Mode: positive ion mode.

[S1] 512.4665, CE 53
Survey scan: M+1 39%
{"peaks": {"55.0816": 6, "57.0340": [7, "C3H5O+"], "59.9678": 5, "60.0813": [17, "C3H10N+"], "84.0814": [7, "C5H10N+"], "85.0287": [100, "C4H5O2+"], "254.9779": 7, "512.4709": [55, "precursor"]}}
Interpretation: The ion is C31H62NO4+. Likely class: Fatty Acyls. Estimated probability 1.00. RT = 5.4 min

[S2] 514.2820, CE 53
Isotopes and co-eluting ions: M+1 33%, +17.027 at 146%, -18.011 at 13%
{"peaks": {"67.0545": [54, "C5H7+"], "79.0547": [60, "C6H7+"], "81.0702": [40, "C6H9+"], "91.0546": [100, "C7H7+"], "105.0702": [76, "C8H9+"], "129.0703": [40, "C10H9+"], "141.0704": [38, "C11H9+"], "478.2626": [53, "C26H40NO5S+ (loss of 2 H2O)"], "496.2730": [45, "C26H42NO6S+ (loss of H2O)"], "514.2867": [38, "precursor"]}}
Interpretation: The ion is best explained as C26H44NO7S+. RT = 5.9 min

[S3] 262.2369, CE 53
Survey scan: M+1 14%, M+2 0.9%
{"peaks": {"57.0704": [14, "C4H9+"], "70.0655": [35, "C4H8N+ (loss of C10H24O3)"], "71.0857": [8, "C5H11+ (loss of C9H21NO3)"], "88.0760": [38, "C4H10NO+ (loss of C10H22O2)"], "100.0610": 5, "102.0917": [13, "C5H12NO+ (loss of C9H20O2)"], "184.9399": 5, "200.2018": [50, "C12H26NO+ (loss of C2H6O2)"], "262.2385": [100, "precursor"]}}
Interpretation: The ion is C14H32NO3+. Likely class: Organonitrogen compounds. Estimated probability 1.00. RT = 4.8 min

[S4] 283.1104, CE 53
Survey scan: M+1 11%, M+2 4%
{"peaks": {"55.0186": [25, "C3H3O+"], "91.0543": [40, "C7H7+ (loss of C6H12N2O3S)"], "93.0575": [30, "C6H7N+•"], "104.0362": 20, "136.0760": [61, "C8H10NO+ (loss of C5H9NO2S)"], "148.0639": [49, "C8H8N2O+•"], "163.0867": [58, "C9H11N2O+ (loss of C4H8O2S)"], "180.0483": [24, "C9H10NOS+ (loss of C4H9NO2)"], "283.1109": [100, "precursor"]}}
Interpretation: Ion C13H19N2O3S+, likely [M+H]+ of C13H18N2O3S; structure open. Estimated probability 0.75. RT = 5.1 min

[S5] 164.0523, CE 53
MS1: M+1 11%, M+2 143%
{"peaks": {"53.0391": [5, "C4H5+ (loss of C5H5NS)"], "79.0545": [21, "C6H7+ (loss of C3H3NS)"], "95.0495": 18, "103.0545": [23, "C8H7+ (loss of CH3NS)"], "105.0450": 7, "105.0702": [29, "C8H9+ (loss of CHNS)"], "130.0655": [13, "C9H8N+ (loss of H2S)"], "131.0733": [6, "C9H9N+•"], "149.0296": [4, "C8H7NS+•"], "164.0534": [100, "precursor"]}}
Interpretation: The ion is C9H10NS+. Estimated probability 0.97. RT = 3.8 min

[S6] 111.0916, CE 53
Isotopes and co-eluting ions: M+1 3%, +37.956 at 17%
{"peaks": {"62.9626": 4, "69.9869": 4, "70.0654": [35, "C4H8N+ (loss of C2H3N)"], "102.0354": 4, "109.0212": 4, "111.0920": [100, "precursor"]}}
Interpretation: The ion is C6H11N2+. Estimated probability 0.97. RT = 5.7 min

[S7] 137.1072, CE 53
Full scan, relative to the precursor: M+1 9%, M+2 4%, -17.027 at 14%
{"peaks": {"54.9974": 6, "56.9784": 6, "58.9301": 6, "66.0712": 7, "95.0606": [24, "C5H7N2+ (loss of C3H6)"], "96.0682": 15, "102.1343": 7, "137.1077": [100, "precursor"]}}
Interpretation: The ion is C8H13N2+. Estimated probability 0.94. RT = 5.2 min

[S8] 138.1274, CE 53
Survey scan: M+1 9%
{"peaks": {"79.0545": [19, "C6H7+ (loss of C3H9N)"], "81.0699": [8, "C6H9+ (loss of C3H7N)"], "91.9506": 10, "93.0701": [8, "C7H9+ (loss of C2H7N)"], "94.0657": [8, "C6H8N+ (loss of C3H8)"], "96.0807": [12, "C6H10N+ (loss of C3H6)"], "105.0705": 15, "108.0810": [10, "C7H10N+ (loss of C2H6)"], "121.1015": [40, "C9H13+ (loss of NH3)"], "138.1281": [100, "precursor"]}}
Interpretation: The ion is C9H16N+. Estimated probability 1.00. RT = 4.6 min

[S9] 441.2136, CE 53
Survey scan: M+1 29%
{"peaks": {"69.9732": 6, "71.9907": [29, "C2H2NS+"], "79.0543": [8, "C6H7+"], "90.0375": [25, "C3H8NS+"], "95.0494": 8, "105.0704": [14, "C8H9+"], "120.0812": [7, "C8H10N+"], "164.0538": [10, "C9H10NS+"], "221.1114": [100, "C12H17N2S+"], "285.0597": 7}}
Interpretation: The ion is C24H33N4S2+. Likely class: Benzene and substituted derivatives. Estimated probability 0.96. RT = 3.9 min

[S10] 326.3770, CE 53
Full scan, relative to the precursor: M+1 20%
{"peaks": {"57.0703": [17, "C4H9+"], "58.0656": [35, "C3H8N+"], "58.8935": 3, "61.9660": 3, "71.0862": [4, "C5H11+"], "110.0703": 4, "122.1089": 3, "184.2074": [5, "C12H26N+ (loss of C10H22)"], "186.2227": [32, "C12H28N+ (loss of C10H20)"], "326.3792": [100, "precursor"]}}
Interpretation: [M]+ of C22H48N: Didecyl-dimethylammonium, CCCCCCCCCC[N+](C)(C)CCCCCCCCCC, or an isomer much like it. Likely class: Organonitrogen compounds. Estimated probability 0.96. RT = 3.1 min.
Possible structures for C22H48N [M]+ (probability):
  0.96 Didecyl-dimethylammonium, CCCCCCCCCC[N+](C)(C)CCCCCCCCCC
  0.04 other

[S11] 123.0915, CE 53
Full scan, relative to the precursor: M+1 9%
{"peaks": {"56.0499": [6, "C3H6N+ (loss of C4H5N)"], "80.0497": [7, "C5H6N+ (loss of C2H5N)"], "83.0600": [4, "C4H7N2+ (loss of C3H4)"], "86.9697": 3, "91.0651": 4, "95.0609": [23, "C5H7N2+ (loss of C2H4)"], "123.0926": [100, "precursor"]}}
Interpretation: Ion C7H11N2+, likely [M+H]+ of C7H10N2; structure open. Estimated probability 0.79. RT = 5.8 min

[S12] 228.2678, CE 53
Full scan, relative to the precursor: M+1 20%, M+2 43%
{"peaks": {"57.0704": [37, "C4H9+ (loss of C11H25N)"], "71.0858": [11, "C5H11+ (loss of C10H23N)"], "91.9479": 3, "91.9530": 4, "228.2694": [100, "precursor"]}}
Interpretation: The ion is C15H34N+. Likely class: Organonitrogen compounds. Estimated probability 1.00. RT = 3.9 min

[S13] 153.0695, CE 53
{"peaks": {"91.1259": 4, "115.0546": [52, "C9H7+ (loss of C3H2)"], "116.0624": 45, "127.0546": [6, "C10H7+ (loss of C2H2)"], "153.0704": [100, "precursor"]}}
Interpretation: The ion is C12H9+. Estimated probability 0.98. RT = 3.1 min

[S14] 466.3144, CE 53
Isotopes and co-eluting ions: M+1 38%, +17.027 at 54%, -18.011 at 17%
{"peaks": {"55.0548": [55, "C4H7+"], "67.0545": [55, "C5H7+"], "79.0545": [54, "C6H7+"], "81.0702": [44, "C6H9+"], "91.0545": [98, "C7H7+"], "105.0703": [100, "C8H9+"], "119.0862": [42, "C9H11+"], "128.0622": [37, "C10H8+•"], "142.0782": [41, "C11H10+•"], "430.2956": [63, "C26H40NO4+ (loss of 2 H2O)"]}}
Interpretation: The ion is C26H44NO6+. Likely class: Steroids and steroid derivatives. Estimated probability 1.00. RT = 2.9 min

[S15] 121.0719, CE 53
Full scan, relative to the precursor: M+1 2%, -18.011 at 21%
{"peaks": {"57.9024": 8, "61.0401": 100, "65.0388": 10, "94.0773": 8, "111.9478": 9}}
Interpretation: The ion is C2H9N4O2+. Estimated probability 0.92. RT = 3.5 min

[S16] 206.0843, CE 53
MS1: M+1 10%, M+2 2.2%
{"peaks": {"58.9954": [100, "C2H3S+ (loss of C6H13NO3)"], "59.0496": [51, "C3H7O+ (loss of C5H9NO2S)"], "80.9663": 41, "85.0107": [53, "C4H5S+ (loss of C4H11NO3)"], "86.0058": [60, "C3H4NS+ (loss of C5H12O3)"], "148.0435": [68, "C5H10NO2S+ (loss of C3H6O)"], "167.9162": 50, "191.2252": 44}}
Interpretation: Ion formula probably C8H16NO3S+. Estimated probability 0.87. RT = 5.5 min

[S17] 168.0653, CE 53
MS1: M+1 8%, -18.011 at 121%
{"peaks": {"53.0392": [15, "C4H5+ (loss of C4H5NO3)"], "65.0389": [16, "C5H5+ (loss of C3H5NO3)"], "67.0546": [41, "C5H7+ (loss of C3H3NO3)"], "89.0390": 10, "94.0655": [65, "C6H8N+ (loss of C2H2O3)"], "106.0651": [12, "C7H8N+ (loss of CH2O3)"], "122.0604": [12, "C7H8NO+ (loss of CH2O2)"], "127.0127": 37, "150.0555": [100, "C8H8NO2+ (loss of H2O)"], "168.0667": [14, "precursor"]}}
Interpretation: Formula C8H9NO3, ion [M+H]+. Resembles Pyridoxal (C(O)c1cnc(C)c(O)c1C=O) but not peak for peak; possibly an isomer. Belongs to Organoheterocyclic compounds > Pyridines and derivatives. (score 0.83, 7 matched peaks). RT = 5.1 min

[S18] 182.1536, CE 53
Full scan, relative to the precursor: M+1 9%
{"peaks": {"55.0548": [34, "C4H7+ (loss of C7H13NO)"], "58.0657": [56, "C3H8N+ (loss of C8H12O)"], "76.0903": 38, "83.0494": [100, "C5H7O+ (loss of C6H13N)"], "166.9858": 67, "182.1547": [87, "precursor"]}}
Interpretation: The ion is C11H20NO+. Estimated probability 0.99. RT = 5.7 min.
Possible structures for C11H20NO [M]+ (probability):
  0.10 CC(C)=CC(=O)C1CCC[N+]1(C)C (in silico)
  0.90 other

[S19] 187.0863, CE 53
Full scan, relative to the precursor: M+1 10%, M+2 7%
{"peaks": {"53.0391": [7, "C4H5+ (loss of C7H6N2O)"], "65.0390": [24, "C5H5+ (loss of C6H6N2O)"], "91.0545": [74, "C7H7+ (loss of C4H4N2O)"], "95.0495": [28, "C6H7O+ (loss of C5H4N2)"], "103.0545": [10, "C8H7+ (loss of C3H4N2O)"], "105.0448": [8, "C6H5N2+ (loss of C5H6O)"], "116.0499": [13, "C8H6N+ (loss of C3H5NO)"], "117.0577": [25, "C8H7N+•"], "118.0655": [25, "C8H8N+ (loss of C3H3NO)"], "146.0605": [100, "C9H8NO+ (loss of C2H3N)"]}}
Interpretation: The ion is C11H11N2O+. Estimated probability 0.99. RT = 5.7 min

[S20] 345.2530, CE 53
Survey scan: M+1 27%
{"peaks": {"56.0500": [12, "C3H6N+"], "57.0703": [17, "C4H9+"], "105.0702": [10, "C8H9+"], "115.0547": [56, "C9H7+"], "117.0577": [38, "C8H7N+•"], "130.0656": [11, "C9H8N+"], "132.0812": [19, "C9H10N+"], "159.0681": 10, "160.0762": [100, "C10H10NO+ (loss of C11H23NO)"], "345.2545": [29, "precursor"]}}
Interpretation: Ion C21H33N2O2+, likely [M+H]+ of C21H32N2O2; structure open. Likely class: Indoles and derivatives. Estimated probability 0.91. RT = 5.2 min.
Possible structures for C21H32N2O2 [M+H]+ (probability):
  0.43 N-[2-(5-hydroxy-1H-indol-3-yl)ethyl]undecanamide, CCCCCCCCCCC(=O)NCCc1c[nH]c2ccc(O)cc12
  0.57 other

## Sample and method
Sample origin: Rattus norvegicus
Mass spectrometer: Thermo Q Exactive Orbitrap
Preparation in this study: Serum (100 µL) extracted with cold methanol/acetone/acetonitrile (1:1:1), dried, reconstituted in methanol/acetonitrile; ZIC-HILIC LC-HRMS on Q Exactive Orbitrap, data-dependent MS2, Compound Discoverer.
Material: serum
Health: control (group housed)
Time: 3 weeks treatment
Treatment: vehicle (saline)
Sample: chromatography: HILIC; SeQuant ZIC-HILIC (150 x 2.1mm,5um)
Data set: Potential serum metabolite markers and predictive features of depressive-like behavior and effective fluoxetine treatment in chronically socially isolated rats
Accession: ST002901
